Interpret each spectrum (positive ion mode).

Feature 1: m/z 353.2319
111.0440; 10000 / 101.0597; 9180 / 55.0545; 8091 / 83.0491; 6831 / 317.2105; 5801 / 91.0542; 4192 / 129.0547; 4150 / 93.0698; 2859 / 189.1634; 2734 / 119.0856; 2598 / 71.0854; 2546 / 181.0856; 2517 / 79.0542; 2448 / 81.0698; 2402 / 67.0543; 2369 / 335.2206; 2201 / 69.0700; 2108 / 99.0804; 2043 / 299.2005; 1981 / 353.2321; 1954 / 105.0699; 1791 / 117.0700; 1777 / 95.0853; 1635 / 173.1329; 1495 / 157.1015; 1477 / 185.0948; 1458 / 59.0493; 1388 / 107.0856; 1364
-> Composition C20H33O5+; not identified further. It comes off at 5.2 min.
Peak assignments: m/z 55.0545 C4H7+ | m/z 59.0493 C3H7O+ | m/z 67.0543 C5H7+ | m/z 69.0700 C5H9+ | m/z 71.0854 C5H11+ | m/z 79.0542 C6H7+ | m/z 81.0698 C6H9+ | m/z 83.0491 C5H7O+ | m/z 91.0542 C7H7+ | m/z 93.0698 C7H9+ | m/z 95.0853 C7H11+ | m/z 99.0804 C6H11O+ | m/z 101.0597 C5H9O2+ | m/z 105.0699 C8H9+ | m/z 107.0856 C8H11+ | m/z 111.0440 C6H7O2+ | m/z 117.0700 C9H9+ | m/z 119.0856 C9H11+ | m/z 129.0547 C6H9O3+ | m/z 157.1015 C12H13+ | m/z 173.1329 C13H17+ | m/z 181.0856 C10H13O3+ | m/z 189.1634 C14H21+ | m/z 299.2005 C20H27O2+ (3 H2O lost) | m/z 317.2105 C20H29O3+ (2 H2O lost) | m/z 335.2206 C20H31O4+ (H2O lost) | m/z 353.2321 precursor

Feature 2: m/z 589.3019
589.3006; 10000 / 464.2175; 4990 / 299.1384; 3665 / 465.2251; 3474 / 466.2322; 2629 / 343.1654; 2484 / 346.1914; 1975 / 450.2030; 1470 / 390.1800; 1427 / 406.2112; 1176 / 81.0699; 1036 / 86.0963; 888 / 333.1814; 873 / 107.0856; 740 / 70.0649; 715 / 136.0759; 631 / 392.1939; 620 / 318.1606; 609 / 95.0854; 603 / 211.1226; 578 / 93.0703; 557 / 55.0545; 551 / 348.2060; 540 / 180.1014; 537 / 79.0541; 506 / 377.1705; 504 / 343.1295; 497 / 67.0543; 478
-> Ion C33H41N4O6+, likely [M+H]+ of C33H40N4O6; structure open. Class: Tetrapyrroles and derivatives. It comes off at 5.3 min.
Chance of each structure for C33H40N4O6 [M+H]+: CC=C1C(=Cc2[nH]c(C=C3N=C(CC4NC(=O)C(CC)=C4C)C(C)=C3CCC(=O)O)c(CCC(=O)O)c2C)NC(=O)C1C (in silico): 0.12 | none of these: 0.88
Peak assignments: m/z 55.0545 C4H7+ | m/z 67.0543 C5H7+ | m/z 70.0649 C4H8N+ | m/z 79.0541 C6H7+ | m/z 81.0699 C6H9+ | m/z 86.0963 C5H12N+ | m/z 93.0703 C7H9+ | m/z 95.0854 C7H11+ | m/z 107.0856 C8H11+ | m/z 136.0759 C8H10NO+ | m/z 180.1014 C10H14NO2+ | m/z 211.1226 C14H15N2+ | m/z 299.1384 C17H19N2O3+ | m/z 318.1606 C20H20N3O+ | m/z 333.1814 C18H25N2O4+ | m/z 343.1295 C18H19N2O5+ | m/z 343.1654 C19H23N2O4+ | m/z 346.1914 C22H24N3O+ | m/z 348.2060 C22H26N3O+ | m/z 377.1705 C19H25N2O6+ | m/z 390.1800 C23H24N3O3+ | m/z 392.1939 C20H28N2O6+• | m/z 406.2112 C24H28N3O3+ | m/z 464.2175 C26H30N3O5+ | m/z 466.2322 C26H32N3O5+ | m/z 589.3006 precursor

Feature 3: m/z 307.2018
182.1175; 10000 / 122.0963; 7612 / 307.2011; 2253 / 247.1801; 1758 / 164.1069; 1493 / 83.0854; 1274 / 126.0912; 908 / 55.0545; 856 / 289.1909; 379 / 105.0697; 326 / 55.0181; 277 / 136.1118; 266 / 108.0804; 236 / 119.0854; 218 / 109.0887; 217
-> Tentative composition C17H27N2O3+. It comes off at 5.2 min.
Peak assignments: m/z 55.0545 C4H7+ | m/z 83.0854 C6H11+ | m/z 122.0963 C8H12N+ | m/z 126.0912 C7H12NO+ | m/z 164.1069 C10H14NO+ | m/z 182.1175 C10H16NO2+ | m/z 247.1801 C15H23N2O+ (C2H4O2 lost) | m/z 307.2011 precursor

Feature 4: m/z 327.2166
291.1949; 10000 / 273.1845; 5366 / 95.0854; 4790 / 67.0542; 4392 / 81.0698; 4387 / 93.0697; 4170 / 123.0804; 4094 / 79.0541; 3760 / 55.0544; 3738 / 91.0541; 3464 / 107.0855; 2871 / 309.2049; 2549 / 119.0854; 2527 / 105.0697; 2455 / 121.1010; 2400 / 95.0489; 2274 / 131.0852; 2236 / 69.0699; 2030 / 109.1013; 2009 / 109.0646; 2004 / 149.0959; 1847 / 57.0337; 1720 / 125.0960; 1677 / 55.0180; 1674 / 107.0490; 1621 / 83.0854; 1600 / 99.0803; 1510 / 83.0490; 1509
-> Composition C18H31O5+; not identified further. It comes off at 5.2 min.
Peak assignments: m/z 55.0180 C3H3O+ | m/z 55.0544 C4H7+ | m/z 57.0337 C3H5O+ | m/z 67.0542 C5H7+ | m/z 69.0699 C5H9+ | m/z 79.0541 C6H7+ | m/z 81.0698 C6H9+ | m/z 83.0490 C5H7O+ | m/z 83.0854 C6H11+ | m/z 91.0541 C7H7+ | m/z 93.0697 C7H9+ | m/z 95.0489 C6H7O+ | m/z 95.0854 C7H11+ | m/z 99.0803 C6H11O+ | m/z 105.0697 C8H9+ | m/z 107.0490 C7H7O+ | m/z 107.0855 C8H11+ | m/z 109.0646 C7H9O+ | m/z 109.1013 C8H13+ | m/z 119.0854 C9H11+ | m/z 121.1010 C9H13+ | m/z 123.0804 C8H11O+ | m/z 125.0960 C8H13O+ | m/z 131.0852 C10H11+ | m/z 149.0959 C10H13O+ | m/z 273.1845 C18H25O2+ (3 H2O lost) | m/z 291.1949 C18H27O3+ (2 H2O lost) | m/z 309.2049 C18H29O4+ (H2O lost)

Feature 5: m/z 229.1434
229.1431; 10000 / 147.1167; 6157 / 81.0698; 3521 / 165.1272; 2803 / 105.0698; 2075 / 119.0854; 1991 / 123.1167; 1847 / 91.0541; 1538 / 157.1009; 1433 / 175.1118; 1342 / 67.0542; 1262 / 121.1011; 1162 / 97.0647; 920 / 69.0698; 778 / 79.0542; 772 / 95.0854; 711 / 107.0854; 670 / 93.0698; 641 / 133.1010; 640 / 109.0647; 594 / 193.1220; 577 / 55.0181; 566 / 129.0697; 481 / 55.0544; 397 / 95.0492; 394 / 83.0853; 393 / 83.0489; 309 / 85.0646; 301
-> C12H20O4, seen as [M+H]+: FA 12:2;O2. It comes off at 5.2 min.
Peak assignments: m/z 55.0181 C3H3O+ | m/z 55.0544 C4H7+ | m/z 67.0542 C5H7+ | m/z 69.0698 C5H9+ | m/z 79.0542 C6H7+ | m/z 81.0698 C6H9+ | m/z 83.0489 C5H7O+ | m/z 83.0853 C6H11+ | m/z 85.0646 C5H9O+ | m/z 91.0541 C7H7+ | m/z 93.0698 C7H9+ | m/z 95.0492 C6H7O+ | m/z 95.0854 C7H11+ | m/z 97.0647 C6H9O+ | m/z 105.0698 C8H9+ | m/z 107.0854 C8H11+ | m/z 109.0647 C7H9O+ | m/z 119.0854 C9H11+ | m/z 121.1011 C9H13+ | m/z 123.1167 C9H15+ | m/z 129.0697 C10H9+ | m/z 133.1010 C10H13+ (C2H8O4 lost) | m/z 147.1167 C11H15+ (CH6O4 lost) | m/z 157.1009 C12H13+ (H8O4 lost) | m/z 165.1272 C11H17O+ (CH2O2 + H2O lost) | m/z 175.1118 C12H15O+ (3 H2O lost) | m/z 193.1220 C12H17O2+ (2 H2O lost) | m/z 229.1431 precursor

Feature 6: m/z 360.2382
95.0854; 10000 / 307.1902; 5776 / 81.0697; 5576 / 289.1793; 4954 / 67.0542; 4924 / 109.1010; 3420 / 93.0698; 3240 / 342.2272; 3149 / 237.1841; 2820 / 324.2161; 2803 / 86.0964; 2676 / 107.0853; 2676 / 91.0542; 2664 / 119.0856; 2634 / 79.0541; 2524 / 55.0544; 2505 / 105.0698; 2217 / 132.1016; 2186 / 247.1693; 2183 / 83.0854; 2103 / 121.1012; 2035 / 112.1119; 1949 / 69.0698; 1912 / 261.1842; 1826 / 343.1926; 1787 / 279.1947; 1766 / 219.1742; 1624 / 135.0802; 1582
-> Composition C18H34NO6+; not identified further. It comes off at 5.2 min.
Peak assignments: m/z 55.0544 C4H7+ | m/z 67.0542 C5H7+ | m/z 69.0698 C5H9+ | m/z 79.0541 C6H7+ | m/z 81.0697 C6H9+ | m/z 83.0854 C6H11+ | m/z 91.0542 C7H7+ | m/z 93.0698 C7H9+ | m/z 95.0854 C7H11+ | m/z 105.0698 C8H9+ | m/z 107.0853 C8H11+ | m/z 109.1010 C8H13+ | m/z 119.0856 C9H11+ | m/z 121.1012 C9H13+ | m/z 135.0802 C9H11O+ | m/z 219.1742 C15H23O+ | m/z 237.1841 C15H25O2+ | m/z 247.1693 C16H23O2+ | m/z 261.1842 C17H25O2+ (CH9NO4 lost) | m/z 279.1947 C17H27O3+ (CH7NO3 lost) | m/z 289.1793 C18H25O3+ (H9NO3 lost) | m/z 307.1902 C18H27O4+ (2 H2O + NH3 lost) | m/z 324.2161 C18H30NO4+ (2 H2O lost) | m/z 342.2272 C18H32NO5+ (H2O lost)

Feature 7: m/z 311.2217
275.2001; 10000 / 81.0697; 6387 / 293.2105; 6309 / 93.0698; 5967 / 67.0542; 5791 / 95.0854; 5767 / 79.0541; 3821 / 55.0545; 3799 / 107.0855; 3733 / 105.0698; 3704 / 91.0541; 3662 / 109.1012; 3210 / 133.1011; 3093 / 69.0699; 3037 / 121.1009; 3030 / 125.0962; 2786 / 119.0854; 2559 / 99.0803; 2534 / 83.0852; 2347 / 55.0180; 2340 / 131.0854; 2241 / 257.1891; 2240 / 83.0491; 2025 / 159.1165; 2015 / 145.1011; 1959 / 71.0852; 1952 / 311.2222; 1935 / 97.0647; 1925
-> Composition C18H31O4+; not identified further. It comes off at 5.1 min.
Peak assignments: m/z 55.0180 C3H3O+ | m/z 55.0545 C4H7+ | m/z 67.0542 C5H7+ | m/z 69.0699 C5H9+ | m/z 71.0852 C5H11+ | m/z 79.0541 C6H7+ | m/z 81.0697 C6H9+ | m/z 83.0491 C5H7O+ | m/z 83.0852 C6H11+ | m/z 91.0541 C7H7+ | m/z 93.0698 C7H9+ | m/z 95.0854 C7H11+ | m/z 97.0647 C6H9O+ | m/z 99.0803 C6H11O+ | m/z 105.0698 C8H9+ | m/z 107.0855 C8H11+ | m/z 109.1012 C8H13+ | m/z 119.0854 C9H11+ | m/z 121.1009 C9H13+ | m/z 125.0962 C8H13O+ | m/z 131.0854 C10H11+ | m/z 133.1011 C10H13+ | m/z 145.1011 C11H13+ | m/z 159.1165 C12H15+ | m/z 257.1891 C18H25O+ (3 H2O lost) | m/z 275.2001 C18H27O2+ (2 H2O lost) | m/z 293.2105 C18H29O3+ (H2O lost) | m/z 311.2222 precursor

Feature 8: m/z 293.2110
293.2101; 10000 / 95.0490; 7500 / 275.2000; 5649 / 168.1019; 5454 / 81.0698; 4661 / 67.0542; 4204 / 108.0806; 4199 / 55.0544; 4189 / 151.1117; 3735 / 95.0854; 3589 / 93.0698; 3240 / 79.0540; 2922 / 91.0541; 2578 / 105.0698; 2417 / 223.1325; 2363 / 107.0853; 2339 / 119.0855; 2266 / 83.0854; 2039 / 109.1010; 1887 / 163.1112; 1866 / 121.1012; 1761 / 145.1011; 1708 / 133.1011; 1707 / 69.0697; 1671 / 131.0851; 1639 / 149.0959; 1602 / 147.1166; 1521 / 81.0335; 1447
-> Composition C18H29O3+; not identified further. Class: Fatty Acyls. It comes off at 5.2 min.
Peak assignments: m/z 55.0544 C4H7+ | m/z 67.0542 C5H7+ | m/z 69.0697 C5H9+ | m/z 79.0540 C6H7+ | m/z 81.0335 C5H5O+ | m/z 81.0698 C6H9+ | m/z 83.0854 C6H11+ | m/z 91.0541 C7H7+ | m/z 93.0698 C7H9+ | m/z 95.0490 C6H7O+ | m/z 95.0854 C7H11+ | m/z 105.0698 C8H9+ | m/z 107.0853 C8H11+ | m/z 109.1010 C8H13+ | m/z 119.0855 C9H11+ | m/z 121.1012 C9H13+ | m/z 131.0851 C10H11+ | m/z 133.1011 C10H13+ | m/z 145.1011 C11H13+ | m/z 147.1166 C11H15+ | m/z 149.0959 C10H13O+ | m/z 151.1117 C10H15O+ | m/z 163.1112 C11H15O+ | m/z 223.1325 C13H19O3+ (C5H10 lost) | m/z 275.2000 C18H27O2+ (H2O lost) | m/z 293.2101 precursor

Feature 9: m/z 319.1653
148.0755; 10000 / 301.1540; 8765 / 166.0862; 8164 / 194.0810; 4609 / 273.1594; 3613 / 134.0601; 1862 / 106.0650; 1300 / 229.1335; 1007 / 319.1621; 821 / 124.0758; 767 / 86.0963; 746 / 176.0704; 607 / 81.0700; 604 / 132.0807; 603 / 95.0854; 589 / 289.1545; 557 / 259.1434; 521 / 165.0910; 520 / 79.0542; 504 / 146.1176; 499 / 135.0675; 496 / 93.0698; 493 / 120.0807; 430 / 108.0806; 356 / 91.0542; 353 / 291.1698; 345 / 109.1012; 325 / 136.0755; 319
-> Ion C17H23N2O4+, likely [M+H]+ of C17H22N2O4; structure open. It comes off at 5.2 min.
Peak assignments: m/z 79.0542 C6H7+ | m/z 81.0700 C6H9+ | m/z 86.0963 C5H12N+ | m/z 93.0698 C7H9+ | m/z 95.0854 C7H11+ | m/z 106.0650 C7H8N+ | m/z 120.0807 C8H10N+ | m/z 124.0758 C7H10NO+ | m/z 132.0807 C9H10N+ | m/z 134.0601 C8H8NO+ | m/z 146.1176 C7H16NO2+ | m/z 148.0755 C9H10NO+ | m/z 165.0910 C10H13O2+ | m/z 166.0862 C9H12NO2+ | m/z 176.0704 C10H10NO2+ | m/z 194.0810 C10H12NO3+ | m/z 229.1335 C14H17N2O+ (C3H6O3 lost) | m/z 259.1434 C15H19N2O2+ (C2H4O2 lost) | m/z 273.1594 C16H21N2O2+ (CH2O2 lost) | m/z 289.1545 C16H21N2O3+ (CH2O lost) | m/z 301.1540 C17H21N2O3+ (H2O lost) | m/z 319.1621 precursor

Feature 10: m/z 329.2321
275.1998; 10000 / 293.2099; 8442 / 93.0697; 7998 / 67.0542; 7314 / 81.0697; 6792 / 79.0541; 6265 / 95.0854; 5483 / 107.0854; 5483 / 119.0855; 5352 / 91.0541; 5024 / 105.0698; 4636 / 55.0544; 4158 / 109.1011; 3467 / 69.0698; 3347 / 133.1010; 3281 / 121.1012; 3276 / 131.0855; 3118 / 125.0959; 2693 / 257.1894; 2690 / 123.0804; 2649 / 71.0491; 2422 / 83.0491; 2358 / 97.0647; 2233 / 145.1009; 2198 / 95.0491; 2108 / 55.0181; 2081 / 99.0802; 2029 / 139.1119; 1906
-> Composition C18H33O5+; not identified further. It comes off at 5.1 min.
Peak assignments: m/z 55.0181 C3H3O+ | m/z 55.0544 C4H7+ | m/z 67.0542 C5H7+ | m/z 69.0698 C5H9+ | m/z 71.0491 C4H7O+ | m/z 79.0541 C6H7+ | m/z 81.0697 C6H9+ | m/z 83.0491 C5H7O+ | m/z 91.0541 C7H7+ | m/z 93.0697 C7H9+ | m/z 95.0491 C6H7O+ | m/z 95.0854 C7H11+ | m/z 97.0647 C6H9O+ | m/z 99.0802 C6H11O+ | m/z 105.0698 C8H9+ | m/z 107.0854 C8H11+ | m/z 109.1011 C8H13+ | m/z 119.0855 C9H11+ | m/z 121.1012 C9H13+ | m/z 123.0804 C8H11O+ | m/z 125.0959 C8H13O+ | m/z 131.0855 C10H11+ | m/z 133.1010 C10H13+ | m/z 139.1119 C9H15O+ | m/z 145.1009 C11H13+ | m/z 257.1894 C18H25O+ (H8O4 lost) | m/z 275.1998 C18H27O2+ (3 H2O lost) | m/z 293.2099 C18H29O3+ (2 H2O lost)

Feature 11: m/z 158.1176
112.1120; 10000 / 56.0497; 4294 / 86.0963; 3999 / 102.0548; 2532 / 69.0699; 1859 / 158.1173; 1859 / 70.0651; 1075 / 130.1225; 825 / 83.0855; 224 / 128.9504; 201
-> Ion C8H16NO2+, likely [M+H]+ of C8H15NO2; structure open. It comes off at 5.3 min.
Chance of each structure for C8H15NO2 [M+H]+: 2-(ethenylamino)-4-methylpentanoic acid, C=CNC(CC(C)C)C(=O)O: 0.13 | 2-methyl-4-(2-methylpropyl)-1,3-oxazolidin-5-one, CC(C)CC1NC(C)OC1=O: 0.04 | none of these: 0.83
Peak assignments: m/z 56.0497 C3H6N+ | m/z 69.0699 C5H9+ (C3H7NO2 lost) | m/z 70.0651 C4H8N+ (C4H8O2 lost) | m/z 86.0963 C5H12N+ (C3H4O2 lost) | m/z 102.0548 C4H8NO2+ (C4H8 lost) | m/z 112.1120 C7H14N+ (CH2O2 lost) | m/z 130.1225 C7H16NO+ (CO lost) | m/z 158.1173 precursor

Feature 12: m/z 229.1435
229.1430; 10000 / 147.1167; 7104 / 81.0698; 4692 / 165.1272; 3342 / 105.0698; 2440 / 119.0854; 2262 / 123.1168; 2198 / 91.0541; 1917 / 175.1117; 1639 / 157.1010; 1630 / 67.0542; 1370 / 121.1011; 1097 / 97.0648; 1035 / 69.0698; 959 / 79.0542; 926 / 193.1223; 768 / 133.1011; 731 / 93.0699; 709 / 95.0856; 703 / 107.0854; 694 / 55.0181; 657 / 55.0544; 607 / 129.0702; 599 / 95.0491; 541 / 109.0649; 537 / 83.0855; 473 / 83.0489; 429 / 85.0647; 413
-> C12H20O4, seen as [M+H]+: FA 12:2;O2. (fatty acid). It comes off at 5.3 min.
Peak assignments: m/z 55.0181 C3H3O+ | m/z 55.0544 C4H7+ | m/z 67.0542 C5H7+ | m/z 69.0698 C5H9+ | m/z 79.0542 C6H7+ | m/z 81.0698 C6H9+ | m/z 83.0489 C5H7O+ | m/z 83.0855 C6H11+ | m/z 85.0647 C5H9O+ | m/z 91.0541 C7H7+ | m/z 93.0699 C7H9+ | m/z 95.0491 C6H7O+ | m/z 95.0856 C7H11+ | m/z 97.0648 C6H9O+ | m/z 105.0698 C8H9+ | m/z 107.0854 C8H11+ | m/z 109.0649 C7H9O+ | m/z 119.0854 C9H11+ | m/z 121.1011 C9H13+ | m/z 123.1168 C9H15+ | m/z 129.0702 C10H9+ | m/z 133.1011 C10H13+ (C2H8O4 lost) | m/z 147.1167 C11H15+ (CH6O4 lost) | m/z 157.1010 C12H13+ (H8O4 lost) | m/z 165.1272 C11H17O+ (CH2O2 + H2O lost) | m/z 175.1117 C12H15O+ (3 H2O lost) | m/z 193.1223 C12H17O2+ (2 H2O lost) | m/z 229.1430 precursor

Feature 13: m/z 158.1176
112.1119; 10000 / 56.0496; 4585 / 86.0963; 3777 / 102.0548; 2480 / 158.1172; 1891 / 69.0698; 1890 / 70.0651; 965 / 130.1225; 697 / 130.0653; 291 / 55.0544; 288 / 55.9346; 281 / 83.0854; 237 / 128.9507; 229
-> Ion C8H16NO2+, likely [M+H]+ of C8H15NO2; structure open. It comes off at 5.2 min.
Chance of each structure for C8H15NO2 [M+H]+: 2-(ethenylamino)-4-methylpentanoic acid, C=CNC(CC(C)C)C(=O)O: 0.13 | 2-methyl-4-(2-methylpropyl)-1,3-oxazolidin-5-one, CC(C)CC1NC(C)OC1=O: 0.04 | none of these: 0.83
Peak assignments: m/z 56.0496 C3H6N+ | m/z 69.0698 C5H9+ (C3H7NO2 lost) | m/z 70.0651 C4H8N+ (C4H8O2 lost) | m/z 86.0963 C5H12N+ (C3H4O2 lost) | m/z 102.0548 C4H8NO2+ (C4H8 lost) | m/z 112.1119 C7H14N+ (CH2O2 lost) | m/z 130.1225 C7H16NO+ (CO lost) | m/z 158.1172 precursor

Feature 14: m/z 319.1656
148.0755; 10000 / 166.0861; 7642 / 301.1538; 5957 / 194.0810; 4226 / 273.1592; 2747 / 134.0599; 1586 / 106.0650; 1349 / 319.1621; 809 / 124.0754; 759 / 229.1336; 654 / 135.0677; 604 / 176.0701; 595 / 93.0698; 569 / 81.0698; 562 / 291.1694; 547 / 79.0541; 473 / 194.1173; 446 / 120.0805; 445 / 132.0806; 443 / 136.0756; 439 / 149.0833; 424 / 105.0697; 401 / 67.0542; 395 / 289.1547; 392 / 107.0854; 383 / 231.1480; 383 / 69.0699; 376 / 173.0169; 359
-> Ion C17H23N2O4+, likely [M+H]+ of C17H22N2O4; structure open. It comes off at 5.3 min.
Peak assignments: m/z 79.0541 C6H7+ | m/z 81.0698 C6H9+ | m/z 93.0698 C7H9+ | m/z 105.0697 C8H9+ | m/z 106.0650 C7H8N+ | m/z 120.0805 C8H10N+ | m/z 124.0754 C7H10NO+ | m/z 132.0806 C9H10N+ | m/z 134.0599 C8H8NO+ | m/z 136.0756 C8H10NO+ | m/z 148.0755 C9H10NO+ | m/z 166.0861 C9H12NO2+ | m/z 176.0701 C10H10NO2+ | m/z 194.0810 C10H12NO3+ | m/z 194.1173 C11H16NO2+ | m/z 229.1336 C14H17N2O+ (C3H6O3 lost) | m/z 273.1592 C16H21N2O2+ (CH2O2 lost) | m/z 291.1694 C16H23N2O3+ (CO lost) | m/z 301.1538 C17H21N2O3+ (H2O lost) | m/z 319.1621 precursor

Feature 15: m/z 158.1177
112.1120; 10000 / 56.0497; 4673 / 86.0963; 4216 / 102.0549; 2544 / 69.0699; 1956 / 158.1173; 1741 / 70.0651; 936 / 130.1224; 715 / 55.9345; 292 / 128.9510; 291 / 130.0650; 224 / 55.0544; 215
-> Ion C8H16NO2+, likely [M+H]+ of C8H15NO2; structure open. It comes off at 5.1 min.
Chance of each structure for C8H15NO2 [M+H]+: 2-(ethenylamino)-4-methylpentanoic acid, C=CNC(CC(C)C)C(=O)O: 0.13 | 2-methyl-4-(2-methylpropyl)-1,3-oxazolidin-5-one, CC(C)CC1NC(C)OC1=O: 0.04 | none of these: 0.83
Peak assignments: m/z 56.0497 C3H6N+ | m/z 69.0699 C5H9+ (C3H7NO2 lost) | m/z 70.0651 C4H8N+ (C4H8O2 lost) | m/z 86.0963 C5H12N+ (C3H4O2 lost) | m/z 102.0549 C4H8NO2+ (C4H8 lost) | m/z 112.1120 C7H14N+ (CH2O2 lost) | m/z 130.1224 C7H16NO+ (CO lost) | m/z 158.1173 precursor

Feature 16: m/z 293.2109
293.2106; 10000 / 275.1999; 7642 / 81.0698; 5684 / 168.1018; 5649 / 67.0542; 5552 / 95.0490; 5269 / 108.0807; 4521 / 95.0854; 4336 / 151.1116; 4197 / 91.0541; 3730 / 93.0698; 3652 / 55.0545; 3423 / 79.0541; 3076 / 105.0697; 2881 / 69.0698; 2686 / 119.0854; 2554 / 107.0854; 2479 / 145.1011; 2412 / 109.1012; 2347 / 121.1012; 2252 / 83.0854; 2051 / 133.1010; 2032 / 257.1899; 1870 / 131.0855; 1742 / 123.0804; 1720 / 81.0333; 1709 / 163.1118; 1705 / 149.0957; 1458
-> Composition C18H29O3+; not identified further. Class: Fatty Acyls. It comes off at 5.3 min.
Peak assignments: m/z 55.0545 C4H7+ | m/z 67.0542 C5H7+ | m/z 69.0698 C5H9+ | m/z 79.0541 C6H7+ | m/z 81.0333 C5H5O+ | m/z 81.0698 C6H9+ | m/z 83.0854 C6H11+ | m/z 91.0541 C7H7+ | m/z 93.0698 C7H9+ | m/z 95.0490 C6H7O+ | m/z 95.0854 C7H11+ | m/z 105.0697 C8H9+ | m/z 107.0854 C8H11+ | m/z 109.1012 C8H13+ | m/z 119.0854 C9H11+ | m/z 121.1012 C9H13+ | m/z 123.0804 C8H11O+ | m/z 131.0855 C10H11+ | m/z 133.1010 C10H13+ | m/z 145.1011 C11H13+ | m/z 149.0957 C10H13O+ | m/z 151.1116 C10H15O+ | m/z 163.1118 C11H15O+ | m/z 257.1899 C18H25O+ (2 H2O lost) | m/z 275.1999 C18H27O2+ (H2O lost) | m/z 293.2106 precursor

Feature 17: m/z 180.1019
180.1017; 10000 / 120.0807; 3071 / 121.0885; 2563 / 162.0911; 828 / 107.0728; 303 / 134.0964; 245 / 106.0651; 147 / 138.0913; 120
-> Composition C10H14NO2+; not identified further. Class: Pyridines and derivatives. Possibly formed in the source. It comes off at 5.1 min.
Peak assignments: m/z 106.0651 C7H8N+ (C3H6O2 lost) | m/z 120.0807 C8H10N+ (C2H4O2 lost) | m/z 121.0885 C8H11N+• | m/z 134.0964 C9H12N+ (CH2O2 lost) | m/z 162.0911 C10H12NO+ (H2O lost) | m/z 180.1017 precursor

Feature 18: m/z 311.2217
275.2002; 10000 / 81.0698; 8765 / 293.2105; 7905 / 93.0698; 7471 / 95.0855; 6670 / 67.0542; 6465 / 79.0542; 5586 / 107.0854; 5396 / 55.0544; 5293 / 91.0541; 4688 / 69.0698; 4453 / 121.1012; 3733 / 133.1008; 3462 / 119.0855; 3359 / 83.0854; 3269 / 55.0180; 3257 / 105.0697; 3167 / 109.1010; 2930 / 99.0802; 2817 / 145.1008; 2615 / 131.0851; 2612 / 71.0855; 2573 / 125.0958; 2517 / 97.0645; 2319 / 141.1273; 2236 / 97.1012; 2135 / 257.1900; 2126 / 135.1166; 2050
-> Composition C18H31O4+; not identified further. It comes off at 5.2 min.
Peak assignments: m/z 55.0180 C3H3O+ | m/z 55.0544 C4H7+ | m/z 67.0542 C5H7+ | m/z 69.0698 C5H9+ | m/z 71.0855 C5H11+ | m/z 79.0542 C6H7+ | m/z 81.0698 C6H9+ | m/z 83.0854 C6H11+ | m/z 91.0541 C7H7+ | m/z 93.0698 C7H9+ | m/z 95.0855 C7H11+ | m/z 97.0645 C6H9O+ | m/z 97.1012 C7H13+ | m/z 99.0802 C6H11O+ | m/z 105.0697 C8H9+ | m/z 107.0854 C8H11+ | m/z 109.1010 C8H13+ | m/z 119.0855 C9H11+ | m/z 121.1012 C9H13+ | m/z 125.0958 C8H13O+ | m/z 131.0851 C10H11+ | m/z 133.1008 C10H13+ | m/z 135.1166 C10H15+ | m/z 141.1273 C9H17O+ | m/z 145.1008 C11H13+ | m/z 257.1900 C18H25O+ (3 H2O lost) | m/z 275.2002 C18H27O2+ (2 H2O lost) | m/z 293.2105 C18H29O3+ (H2O lost)

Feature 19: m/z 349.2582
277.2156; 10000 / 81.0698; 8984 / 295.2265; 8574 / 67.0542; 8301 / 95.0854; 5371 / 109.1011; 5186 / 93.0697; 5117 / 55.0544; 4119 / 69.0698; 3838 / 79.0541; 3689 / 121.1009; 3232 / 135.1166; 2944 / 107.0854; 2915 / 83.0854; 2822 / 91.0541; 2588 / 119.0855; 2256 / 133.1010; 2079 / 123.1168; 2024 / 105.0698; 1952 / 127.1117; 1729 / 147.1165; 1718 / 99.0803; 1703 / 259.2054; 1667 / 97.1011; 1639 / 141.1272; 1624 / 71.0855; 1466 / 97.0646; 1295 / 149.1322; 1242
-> Ion C18H37O6+, likely [M+H]+ of C18H36O6; structure open. Class: Fatty Acyls. It comes off at 5.2 min.
Chance of each structure for C18H36O6 [M+H]+: 9,10,12,13-Tetrahydroxyoctadecanoic acid, CCCCCC(O)C(O)CC(O)C(O)CCCCCCCC(=O)O: 0.19 | O=C(O)CCCCCCCC(O)CCC(O)C(O)CCCCCO (in silico): 0.05 | none of these: 0.76
Peak assignments: m/z 55.0544 C4H7+ | m/z 67.0542 C5H7+ | m/z 69.0698 C5H9+ | m/z 71.0855 C5H11+ | m/z 79.0541 C6H7+ | m/z 81.0698 C6H9+ | m/z 83.0854 C6H11+ | m/z 91.0541 C7H7+ | m/z 93.0697 C7H9+ | m/z 95.0854 C7H11+ | m/z 97.0646 C6H9O+ | m/z 97.1011 C7H13+ | m/z 99.0803 C6H11O+ | m/z 105.0698 C8H9+ | m/z 107.0854 C8H11+ | m/z 109.1011 C8H13+ | m/z 119.0855 C9H11+ | m/z 121.1009 C9H13+ | m/z 123.1168 C9H15+ | m/z 127.1117 C8H15O+ | m/z 133.1010 C10H13+ | m/z 135.1166 C10H15+ | m/z 141.1272 C9H17O+ | m/z 147.1165 C11H15+ | m/z 149.1322 C11H17+ | m/z 259.2054 C18H27O+ (H10O5 lost) | m/z 277.2156 C18H29O2+ (H8O4 lost) | m/z 295.2265 C18H31O3+ (3 H2O lost)

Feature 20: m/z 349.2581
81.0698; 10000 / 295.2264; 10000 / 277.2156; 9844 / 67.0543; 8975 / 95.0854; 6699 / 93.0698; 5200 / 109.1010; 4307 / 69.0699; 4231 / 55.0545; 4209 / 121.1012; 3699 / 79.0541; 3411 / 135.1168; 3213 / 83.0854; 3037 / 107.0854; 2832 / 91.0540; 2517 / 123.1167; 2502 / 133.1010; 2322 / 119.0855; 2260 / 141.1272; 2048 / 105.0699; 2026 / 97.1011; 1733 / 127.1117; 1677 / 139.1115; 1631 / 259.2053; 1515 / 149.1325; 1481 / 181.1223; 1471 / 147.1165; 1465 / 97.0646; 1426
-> Level 3: related to FA 18:1;O2, with +H2O2 (+34.0055 Da). That gives C18H36O6 ([M+H]+). The formula is firmer than the structure. It comes off at 5.2 min.
Peak assignments: m/z 55.0545 C4H7+ | m/z 67.0543 C5H7+ | m/z 69.0699 C5H9+ | m/z 79.0541 C6H7+ | m/z 81.0698 C6H9+ | m/z 83.0854 C6H11+ | m/z 91.0540 C7H7+ | m/z 93.0698 C7H9+ | m/z 95.0854 C7H11+ | m/z 97.0646 C6H9O+ | m/z 97.1011 C7H13+ | m/z 105.0699 C8H9+ | m/z 107.0854 C8H11+ | m/z 109.1010 C8H13+ | m/z 119.0855 C9H11+ | m/z 121.1012 C9H13+ | m/z 123.1167 C9H15+ | m/z 135.1168 C10H15+ | m/z 139.1115 C9H15O+ | m/z 147.1165 C11H15+ | m/z 149.1325 C11H17+ | m/z 181.1223 C11H17O2+ | m/z 295.2264 C18H31O3+ (3 H2O lost)

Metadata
Species: Mus musculus
Instrument: Q Exactive
Title: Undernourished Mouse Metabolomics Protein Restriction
